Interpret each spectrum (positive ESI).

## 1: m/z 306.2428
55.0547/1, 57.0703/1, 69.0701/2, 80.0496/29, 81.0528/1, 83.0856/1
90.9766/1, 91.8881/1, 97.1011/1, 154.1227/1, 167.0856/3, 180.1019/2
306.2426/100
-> Composition C19H32NO2+; not identified further. Retention time: 227 s.
Annotated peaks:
69.0701 C5H9+
80.0496 C5H6N+
83.0856 C6H11+
154.1227 C9H16NO+
167.0856 C13H11+
180.1019 C10H14NO2+
306.2426 C19H32NO2+ precursor

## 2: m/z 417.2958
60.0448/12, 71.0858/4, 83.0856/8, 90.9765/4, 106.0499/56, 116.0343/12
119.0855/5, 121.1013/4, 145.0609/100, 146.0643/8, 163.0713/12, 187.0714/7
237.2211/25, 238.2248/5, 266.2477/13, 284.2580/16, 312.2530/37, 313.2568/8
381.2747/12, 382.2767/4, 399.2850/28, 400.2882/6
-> Ion C21H41N2O6+, likely [M+H]+ of C21H40N2O6; structure open. Likely class: Carboxylic acids and derivatives. Retention time: 309 s.
Chance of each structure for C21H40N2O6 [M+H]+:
CCCCCCCCCCCCCC(O)CC(=O)NCC(=O)NC(CO)C(=O)O (in silico) 15%
CC(C)CCCCCCCCCCC(O)CC(=O)NCC(=O)NC(CO)C(=O)O (in silico) 6%
other 79%
Annotated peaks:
60.0448 C2H6NO+
83.0856 C6H11+
106.0499 C3H8NO3+
116.0343 C4H6NO3+
119.0855 C9H11+
145.0609 C5H9N2O3+
163.0713 C5H11N2O4+
187.0714 C7H11N2O4+
237.2211 C16H29O+
266.2477 C17H32NO+
284.2580 C17H34NO2+
312.2530 C18H34NO3+
381.2747 C21H37N2O4+ (loss of 2 H2O)
399.2850 C21H39N2O5+ (loss of H2O)

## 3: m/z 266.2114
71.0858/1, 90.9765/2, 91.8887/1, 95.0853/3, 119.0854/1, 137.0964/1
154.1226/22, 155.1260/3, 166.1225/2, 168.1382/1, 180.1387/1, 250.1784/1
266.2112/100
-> Composition C16H28NO2+; not identified further. Retention time: 296 s.
Annotated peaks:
95.0853 C7H11+
137.0964 C9H13O+
154.1226 C9H16NO+
166.1225 C10H16NO+
168.1382 C10H18NO+ (loss of C6H10O)
266.2112 C16H28NO2+ precursor

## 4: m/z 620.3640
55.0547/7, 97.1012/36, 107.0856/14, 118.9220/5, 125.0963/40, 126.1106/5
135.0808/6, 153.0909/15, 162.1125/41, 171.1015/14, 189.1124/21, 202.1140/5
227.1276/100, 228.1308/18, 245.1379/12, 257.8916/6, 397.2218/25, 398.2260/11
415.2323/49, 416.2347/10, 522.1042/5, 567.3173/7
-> Composition C30H54NO12+; not identified further. Retention time: 287 s.
Annotated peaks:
55.0547 C4H7+
97.1012 C7H13+
107.0856 C8H11+
125.0963 C8H13O+
135.0808 C9H11O+
153.0909 C9H13O2+
162.1125 C7H16NO3+
171.1015 C9H15O3+
189.1124 C9H17O4+
227.1276 C12H19O4+
245.1379 C12H21O5+
397.2218 C21H33O7+
415.2323 C21H35O8+
567.3173 C30H47O10+ (loss of 2 H2O + NH3)

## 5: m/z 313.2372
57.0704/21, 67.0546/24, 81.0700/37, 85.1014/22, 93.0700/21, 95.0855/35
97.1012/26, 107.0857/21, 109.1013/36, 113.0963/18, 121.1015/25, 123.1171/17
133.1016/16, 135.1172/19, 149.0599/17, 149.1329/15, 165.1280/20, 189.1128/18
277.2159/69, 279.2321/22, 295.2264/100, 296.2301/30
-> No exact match. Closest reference: FA 18:2;O3 ([M+H-H2O]+ 311.2217), shifted by +2.0157 (+H2). (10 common, 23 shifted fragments) Ion formula C18H33O4+. The scaffold is a hypothesis. Retention time: 289 s.
Annotated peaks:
57.0704 C4H9+
67.0546 C5H7+
81.0700 C6H9+
85.1014 C6H13+
93.0700 C7H9+
95.0855 C7H11+
97.1012 C7H13+
107.0857 C8H11+
109.1013 C8H13+
113.0963 C7H13O+
121.1015 C9H13+
123.1171 C9H15+
133.1016 C10H13+
135.1172 C10H15+
149.1329 C11H17+
165.1280 C11H17O+
277.2159 C18H29O2+ (loss of 2 H2O)
295.2264 C18H31O3+ (loss of H2O)

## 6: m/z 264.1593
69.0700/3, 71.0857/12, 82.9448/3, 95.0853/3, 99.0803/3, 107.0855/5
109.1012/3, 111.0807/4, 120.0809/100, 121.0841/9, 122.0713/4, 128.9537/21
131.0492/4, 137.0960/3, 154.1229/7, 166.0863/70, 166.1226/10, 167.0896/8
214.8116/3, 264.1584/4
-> Level 3: C15H21NO3 | [M+H]+ | Phe-C6:0 or isomer | CCCCCC(=O)NC(Cc1ccccc1)C(=O)O. Retention time: 243 s.
Annotated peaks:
71.0857 C5H11+
99.0803 C6H11O+
120.0809 C8H10N+
131.0492 C9H7O+
166.0863 C9H12NO2+ (loss of C6H10O)
264.1584 C15H22NO3+ precursor

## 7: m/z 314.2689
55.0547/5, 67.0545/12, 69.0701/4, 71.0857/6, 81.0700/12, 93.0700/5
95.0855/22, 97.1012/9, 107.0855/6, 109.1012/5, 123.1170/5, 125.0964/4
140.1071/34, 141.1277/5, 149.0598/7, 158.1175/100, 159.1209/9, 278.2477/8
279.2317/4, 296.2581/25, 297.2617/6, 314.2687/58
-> Ion C18H36NO3+, likely [M+H]+ of C18H35NO3; structure open. Retention time: 242 s.
Annotated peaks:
55.0547 C4H7+
67.0545 C5H7+
71.0857 C5H11+
81.0700 C6H9+
93.0700 C7H9+
95.0855 C7H11+
97.1012 C7H13+
107.0855 C8H11+
109.1012 C8H13+
123.1170 C9H15+
125.0964 C8H13O+
140.1071 C8H14NO+
141.1277 C9H17O+
158.1175 C8H16NO2+
278.2477 C18H32NO+ (loss of 2 H2O)
279.2317 C18H31O2+ (loss of H2O + NH3)
296.2581 C18H34NO2+ (loss of H2O)
314.2687 C18H36NO3+ precursor

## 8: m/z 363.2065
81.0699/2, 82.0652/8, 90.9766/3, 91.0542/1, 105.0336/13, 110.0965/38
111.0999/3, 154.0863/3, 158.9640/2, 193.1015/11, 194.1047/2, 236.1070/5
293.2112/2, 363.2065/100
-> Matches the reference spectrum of Solifenacin. Formula C23H26N2O2, ion [M+H]+, structure C1CN(C(=O)OC2CN3CCC2CC3)C(c2ccccc2)c2ccccc21. Retention time: 225 s.
Annotated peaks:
81.0699 C6H9+
82.0652 C5H8N+
91.0542 C7H7+ benzyl/tropylium
105.0336 C7H5O+
110.0965 C7H12N+
154.0863 C8H12NO2+
193.1015 C15H13+
236.1070 C16H14NO+
363.2065 C23H27N2O2+ precursor

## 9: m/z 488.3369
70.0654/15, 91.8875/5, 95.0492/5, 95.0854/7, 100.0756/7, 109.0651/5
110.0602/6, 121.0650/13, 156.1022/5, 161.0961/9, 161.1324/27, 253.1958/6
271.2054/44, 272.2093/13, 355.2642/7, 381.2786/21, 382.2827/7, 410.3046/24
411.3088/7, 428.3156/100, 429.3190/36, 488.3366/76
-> Ion C29H46NO5+, likely [M+H]+ of C29H45NO5; structure open. Likely class: Steroids and steroid derivatives. Retention time: 235 s.
Annotated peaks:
70.0654 C4H8N+
95.0492 C6H7O+
95.0854 C7H11+
100.0756 C5H10NO+
109.0651 C7H9O+
110.0602 C6H8NO+
121.0650 C8H9O+
156.1022 C8H14NO2+
161.0961 C11H13O+
161.1324 C12H17+
253.1958 C19H25+
271.2054 C19H27O+
355.2642 C24H35O2+
381.2786 C26H37O2+
410.3046 C27H40NO2+ (loss of C2H6O3)
428.3156 C27H42NO3+ (loss of C2H4O2)
488.3366 C29H46NO5+ precursor

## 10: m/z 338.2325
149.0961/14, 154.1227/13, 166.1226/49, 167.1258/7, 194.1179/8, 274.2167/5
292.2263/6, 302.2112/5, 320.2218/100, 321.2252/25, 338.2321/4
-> Ion C19H32NO4+, likely [M+H]+ of C19H31NO4; structure open. Retention time: 258 s.
Annotated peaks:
149.0961 C10H13O+
154.1227 C9H16NO+
166.1226 C10H16NO+
194.1179 C11H16NO2+
274.2167 C18H28NO+ (loss of CH2O2 + H2O)
292.2263 C18H30NO2+ (loss of CH2O2)
302.2112 C19H28NO2+ (loss of 2 H2O)
320.2218 C19H30NO3+ (loss of H2O)
338.2321 C19H32NO4+ precursor

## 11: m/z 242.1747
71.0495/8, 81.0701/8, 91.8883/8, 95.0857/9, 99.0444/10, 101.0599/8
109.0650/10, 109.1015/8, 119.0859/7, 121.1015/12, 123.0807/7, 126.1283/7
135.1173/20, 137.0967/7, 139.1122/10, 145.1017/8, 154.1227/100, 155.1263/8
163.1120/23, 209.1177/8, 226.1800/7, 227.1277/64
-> Composition C13H24NO3+; not identified further. Retention time: 215 s.
Chance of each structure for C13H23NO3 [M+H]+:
2-[1-[(butanoylamino)methyl]cyclohexyl]acetic acid, CCCC(=O)NCC1(CC(=O)O)CCCCC1 21%
other 79%
Annotated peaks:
71.0495 C4H7O+
81.0701 C6H9+
95.0857 C7H11+
99.0444 C5H7O2+
101.0599 C5H9O2+
109.0650 C7H9O+
109.1015 C8H13+
119.0859 C9H11+
121.1015 C9H13+
123.0807 C8H11O+
126.1283 C8H16N+
135.1173 C10H15+
137.0967 C9H13O+
139.1122 C9H15O+
145.1017 C11H13+ (loss of C2H11NO3)
154.1227 C9H16NO+ (loss of C4H8O2)
163.1120 C11H15O+ (loss of C2H9NO2)

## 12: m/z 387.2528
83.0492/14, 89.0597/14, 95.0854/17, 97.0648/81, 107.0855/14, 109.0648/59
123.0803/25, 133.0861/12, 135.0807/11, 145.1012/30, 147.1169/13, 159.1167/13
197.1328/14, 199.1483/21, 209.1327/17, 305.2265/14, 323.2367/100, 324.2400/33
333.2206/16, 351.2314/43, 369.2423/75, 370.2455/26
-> Ion C24H35O4+, likely [M+H]+ of C24H34O4; structure open. Likely class: Steroids and steroid derivatives. Retention time: 264 s.
Chance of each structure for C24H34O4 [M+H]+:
3,12-Dioxochol-4-en-24-oic Acid, CC(CCC(=O)O)C1CCC2C3CCC4=CC(=O)CCC4(C)C3CC(=O)C12C 39%
other 61%
Annotated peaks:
83.0492 C5H7O+
95.0854 C7H11+
97.0648 C6H9O+
107.0855 C8H11+
109.0648 C7H9O+
123.0803 C8H11O+
135.0807 C9H11O+
145.1012 C11H13+
147.1169 C11H15+
159.1167 C12H15+
197.1328 C15H17+
199.1483 C15H19+
209.1327 C16H17+
305.2265 C23H29+ (loss of CH6O4)
323.2367 C23H31O+ (loss of CH2O2 + H2O)
333.2206 C24H29O+ (loss of 3 H2O)
351.2314 C24H31O2+ (loss of 2 H2O)
369.2423 C24H33O3+ (loss of H2O)

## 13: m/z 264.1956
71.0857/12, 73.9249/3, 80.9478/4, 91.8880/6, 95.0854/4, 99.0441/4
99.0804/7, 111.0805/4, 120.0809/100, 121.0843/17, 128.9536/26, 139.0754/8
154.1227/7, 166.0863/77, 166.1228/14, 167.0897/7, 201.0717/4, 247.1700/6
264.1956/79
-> Ion C16H26NO2+, likely [M+H]+ of C16H25NO2; structure open. Retention time: 241 s.
Annotated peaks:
71.0857 C5H11+
99.0441 C5H7O2+
99.0804 C6H11O+
120.0809 C8H10N+
139.0754 C8H11O2+
154.1227 C9H16NO+
166.0863 C9H12NO2+ (loss of C7H14)
166.1228 C10H16NO+ (loss of C6H10O)
247.1700 C16H23O2+ (loss of NH3)
264.1956 C16H26NO2+ precursor

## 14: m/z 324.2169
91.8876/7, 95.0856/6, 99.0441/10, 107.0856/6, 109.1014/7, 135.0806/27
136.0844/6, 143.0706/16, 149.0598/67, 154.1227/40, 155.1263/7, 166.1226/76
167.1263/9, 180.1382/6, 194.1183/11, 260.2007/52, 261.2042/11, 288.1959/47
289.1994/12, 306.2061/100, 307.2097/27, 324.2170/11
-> Ion C18H30NO4+, likely [M+H]+ of C18H29NO4; structure open. Retention time: 244 s.
Annotated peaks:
95.0856 C7H11+
99.0441 C5H7O2+
107.0856 C8H11+
109.1014 C8H13+
135.0806 C9H11O+
143.0706 C7H11O3+
149.0598 C9H9O2+
154.1227 C9H16NO+
166.1226 C10H16NO+
180.1382 C11H18NO+
194.1183 C11H16NO2+
260.2007 C17H26NO+ (loss of CH2O2 + H2O)
288.1959 C18H26NO2+ (loss of 2 H2O)
306.2061 C18H28NO3+ (loss of H2O)
324.2170 C18H30NO4+ precursor

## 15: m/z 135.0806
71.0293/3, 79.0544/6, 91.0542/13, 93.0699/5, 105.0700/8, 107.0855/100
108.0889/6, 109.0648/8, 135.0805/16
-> Ion C9H11O+, likely [M+H]+ of C9H10O; structure open. Likely class: Benzene and substituted derivatives. Retention time: 251 s.
Chance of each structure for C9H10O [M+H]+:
3,4-Dimethylbenzaldehyde, Cc1ccc(C=O)cc1C 15%
2,4-Dimethylbenzaldehyde, Cc1ccc(C=O)c(C)c1 7%
3,5-Dimethylbenzaldehyde, Cc1cc(C)cc(C=O)c1 4%
other 74%
Annotated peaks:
79.0544 C6H7+ (loss of C3H4O)
91.0542 C7H7+ (loss of C2H4O)
93.0699 C7H9+ (loss of C2H2O)
105.0700 C8H9+ (loss of CH2O)
107.0855 C8H11+ (loss of CO)
109.0648 C7H9O+ (loss of C2H2)
135.0805 C9H11O+ precursor

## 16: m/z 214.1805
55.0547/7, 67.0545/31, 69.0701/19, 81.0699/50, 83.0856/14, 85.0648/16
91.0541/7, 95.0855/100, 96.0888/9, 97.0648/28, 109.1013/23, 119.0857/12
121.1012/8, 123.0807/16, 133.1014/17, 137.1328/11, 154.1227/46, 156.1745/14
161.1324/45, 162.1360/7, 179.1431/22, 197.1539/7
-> Composition C12H24NO2+; not identified further. Retention time: 229 s.
Annotated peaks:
55.0547 C4H7+
67.0545 C5H7+
69.0701 C5H9+
81.0699 C6H9+
83.0856 C6H11+
85.0648 C5H9O+
91.0541 C7H7+
95.0855 C7H11+
97.0648 C6H9O+
109.1013 C8H13+
119.0857 C9H11+ (loss of C3H13NO2)
121.1012 C9H13+ (loss of C3H11NO2)
133.1014 C10H13+ (loss of C2H11NO2)
137.1328 C10H17+ (loss of C2H7NO2)
154.1227 C9H16NO+ (loss of C3H8O)
156.1745 C10H22N+ (loss of C2H2O2)
161.1324 C12H17+ (loss of 2 H2O + NH3)
179.1431 C12H19O+ (loss of H2O + NH3)
197.1539 C12H21O2+ (loss of NH3)

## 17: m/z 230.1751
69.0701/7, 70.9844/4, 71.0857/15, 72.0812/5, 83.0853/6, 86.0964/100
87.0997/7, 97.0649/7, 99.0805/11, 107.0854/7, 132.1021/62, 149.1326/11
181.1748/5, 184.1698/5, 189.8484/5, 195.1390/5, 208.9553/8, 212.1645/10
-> Level 3: related to the [M+H]+ ion of Leu-C7:0, CCCCCCC(=O)NC(CC(C)C)C(=O)O, with -CH2 (-14.0157 Da). 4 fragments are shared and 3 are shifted. Likely C12H23NO3, observed as [M+H]+. Suggests one CH2 fewer (demethylated form or lower homolog). The link is tentative. Retention time: 237 s.
Annotated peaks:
69.0701 C5H9+
71.0857 C5H11+
72.0812 C4H10N+
86.0964 C5H12N+
99.0805 C6H11O+
132.1021 C6H14NO2+ (loss of C6H10O)
184.1698 C11H22NO+ (loss of CH2O2)
212.1645 C12H22NO2+ (loss of H2O)

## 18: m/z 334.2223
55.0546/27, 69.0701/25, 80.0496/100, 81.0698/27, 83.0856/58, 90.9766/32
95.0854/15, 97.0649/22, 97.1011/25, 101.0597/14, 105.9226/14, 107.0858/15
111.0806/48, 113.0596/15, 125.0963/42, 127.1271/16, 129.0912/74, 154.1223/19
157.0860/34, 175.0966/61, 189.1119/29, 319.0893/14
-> Composition C16H32NO6+; not identified further. Retention time: 250 s.
Annotated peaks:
55.0546 C4H7+
69.0701 C5H9+
81.0698 C6H9+
83.0856 C6H11+
95.0854 C7H11+
97.0649 C6H9O+
97.1011 C7H13+
101.0597 C5H9O2+
107.0858 C8H11+
111.0806 C7H11O+
113.0596 C6H9O2+
125.0963 C8H13O+
129.0912 C7H13O2+
154.1223 C9H16NO+
157.0860 C8H13O3+
175.0966 C8H15O4+
189.1119 C9H17O4+

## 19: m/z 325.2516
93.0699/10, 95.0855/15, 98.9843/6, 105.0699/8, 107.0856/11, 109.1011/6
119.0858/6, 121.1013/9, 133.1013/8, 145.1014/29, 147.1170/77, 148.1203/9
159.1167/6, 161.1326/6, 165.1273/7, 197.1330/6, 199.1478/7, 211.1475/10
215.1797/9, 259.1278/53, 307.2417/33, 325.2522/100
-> Composition C23H33O+; not identified further. Retention time: 289 s.
Annotated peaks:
93.0699 C7H9+
95.0855 C7H11+
105.0699 C8H9+
107.0856 C8H11+
109.1011 C8H13+
119.0858 C9H11+
121.1013 C9H13+
133.1013 C10H13+
145.1014 C11H13+
147.1170 C11H15+
159.1167 C12H15+
161.1326 C12H17+
165.1273 C11H17O+
197.1330 C15H17+
199.1478 C15H19+
211.1475 C16H19+
215.1797 C16H23+
307.2417 C23H31+ (loss of H2O)
325.2522 C23H33O+ precursor

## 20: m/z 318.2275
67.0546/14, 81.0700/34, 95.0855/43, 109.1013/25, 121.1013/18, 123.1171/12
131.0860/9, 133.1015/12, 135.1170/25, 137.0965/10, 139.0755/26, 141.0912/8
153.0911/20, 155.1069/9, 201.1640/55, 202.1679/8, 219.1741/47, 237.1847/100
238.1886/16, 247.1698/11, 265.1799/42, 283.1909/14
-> Ion C16H32NO5+, likely [M+NH4]+ of C16H28O5; structure open. Retention time: 243 s.
Annotated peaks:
67.0546 C5H7+
81.0700 C6H9+
95.0855 C7H11+
109.1013 C8H13+
121.1013 C9H13+
123.1171 C9H15+
131.0860 C10H11+
133.1015 C10H13+
135.1170 C10H15+
137.0965 C9H13O+
139.0755 C8H11O2+
141.0912 C8H13O2+
153.0911 C9H13O2+
155.1069 C9H15O2+
201.1640 C15H21+
219.1741 C15H23O+ (loss of CH9NO4)
237.1847 C15H25O2+ (loss of CH7NO3)
247.1698 C16H23O2+ (loss of H9NO3)
265.1799 C16H25O3+ (loss of 2 H2O + NH3)
283.1909 C16H27O4+ (loss of H2O + NH3)

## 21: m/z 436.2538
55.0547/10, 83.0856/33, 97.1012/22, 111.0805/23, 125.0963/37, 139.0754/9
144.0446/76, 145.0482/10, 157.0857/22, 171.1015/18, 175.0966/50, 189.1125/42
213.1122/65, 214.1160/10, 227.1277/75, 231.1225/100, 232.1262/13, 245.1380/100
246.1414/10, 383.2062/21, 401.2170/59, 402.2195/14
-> Composition C20H38NO9+; not identified further. Likely class: Glycerolipids. Retention time: 228 s.
Annotated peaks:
55.0547 C4H7+
83.0856 C6H11+
97.1012 C7H13+
111.0805 C7H11O+
125.0963 C8H13O+
139.0754 C8H11O2+
157.0857 C8H13O3+
171.1015 C9H15O3+
175.0966 C8H15O4+
189.1125 C9H17O4+
213.1122 C11H17O4+
227.1277 C12H19O4+
231.1225 C11H19O5+
245.1380 C12H21O5+
383.2062 C20H31O7+ (loss of 2 H2O + NH3)
401.2170 C20H33O8+ (loss of H2O + NH3)

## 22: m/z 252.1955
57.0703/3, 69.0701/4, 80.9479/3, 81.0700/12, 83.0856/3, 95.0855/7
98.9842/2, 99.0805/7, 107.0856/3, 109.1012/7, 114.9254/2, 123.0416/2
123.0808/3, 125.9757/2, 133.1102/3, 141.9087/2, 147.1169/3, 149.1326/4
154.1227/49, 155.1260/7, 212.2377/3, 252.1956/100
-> Composition C15H26NO2+; not identified further. Retention time: 275 s.
Annotated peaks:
57.0703 C4H9+
69.0701 C5H9+
81.0700 C6H9+
83.0856 C6H11+
95.0855 C7H11+
99.0805 C6H11O+
107.0856 C8H11+
109.1012 C8H13+
123.0808 C8H11O+
147.1169 C11H15+
149.1326 C11H17+
154.1227 C9H16NO+ (loss of C6H10O)
252.1956 C15H26NO2+ precursor

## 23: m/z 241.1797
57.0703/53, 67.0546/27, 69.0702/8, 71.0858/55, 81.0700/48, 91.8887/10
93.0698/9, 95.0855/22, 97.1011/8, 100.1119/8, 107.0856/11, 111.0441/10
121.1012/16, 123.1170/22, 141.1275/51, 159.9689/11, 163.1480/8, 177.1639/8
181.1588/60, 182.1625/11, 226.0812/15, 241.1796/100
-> Composition C14H25O3+; not identified further. Retention time: 272 s.
Annotated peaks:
57.0703 C4H9+
67.0546 C5H7+
69.0702 C5H9+
71.0858 C5H11+
81.0700 C6H9+
93.0698 C7H9+
95.0855 C7H11+
97.1011 C7H13+
107.0856 C8H11+
111.0441 C6H7O2+
121.1012 C9H13+
123.1170 C9H15+
141.1275 C9H17O+
163.1480 C12H19+ (loss of C2H6O3)
177.1639 C13H21+ (loss of CH2O2 + H2O)
181.1588 C12H21O+ (loss of C2H4O2)
241.1796 C14H25O3+ precursor

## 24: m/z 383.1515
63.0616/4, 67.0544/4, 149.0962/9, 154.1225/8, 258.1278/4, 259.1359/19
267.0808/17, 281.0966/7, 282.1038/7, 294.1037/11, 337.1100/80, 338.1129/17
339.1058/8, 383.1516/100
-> Ion C22H24ClN2O2+, likely [M+H]+ of C22H23ClN2O2; structure open. Likely class: Benzazepines. Retention time: 238 s.
Annotated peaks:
67.0544 C5H7+
149.0962 C10H13O+
154.1225 C9H16NO+
258.1278 C19H16N+
259.1359 C19H17N+•
267.0808 C17H14ClN+•
282.1038 C18H17ClN+
294.1037 C19H17ClN+ (loss of C3H7NO2)
337.1100 C20H18ClN2O+ (loss of C2H6O)
383.1516 C22H24ClN2O2+ precursor

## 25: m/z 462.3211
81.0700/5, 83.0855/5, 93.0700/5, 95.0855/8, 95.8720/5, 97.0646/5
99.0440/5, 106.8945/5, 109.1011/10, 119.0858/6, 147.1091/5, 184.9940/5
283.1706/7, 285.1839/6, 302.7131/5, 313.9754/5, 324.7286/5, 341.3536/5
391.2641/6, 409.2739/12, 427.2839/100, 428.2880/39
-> Composition C27H44NO5+; not identified further. Retention time: 284 s.
Annotated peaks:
81.0700 C6H9+
83.0855 C6H11+
93.0700 C7H9+
95.0855 C7H11+
97.0646 C6H9O+
99.0440 C5H7O2+
109.1011 C8H13+
119.0858 C9H11+
391.2641 C27H35O2+ (loss of H9NO3)
409.2739 C27H37O3+ (loss of 2 H2O + NH3)
427.2839 C27H39O4+ (loss of H2O + NH3)

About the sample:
Sample origin: Homo sapiens
Mass spectrometer: Q Exactive
Study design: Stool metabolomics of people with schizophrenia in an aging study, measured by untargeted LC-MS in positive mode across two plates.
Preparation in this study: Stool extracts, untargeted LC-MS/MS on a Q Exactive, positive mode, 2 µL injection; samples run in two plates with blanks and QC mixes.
Method: positive mode, Q Exactive
Material: stool
Clinical group: schizophrenia
Study: Schizophrenia and aging study
MassIVE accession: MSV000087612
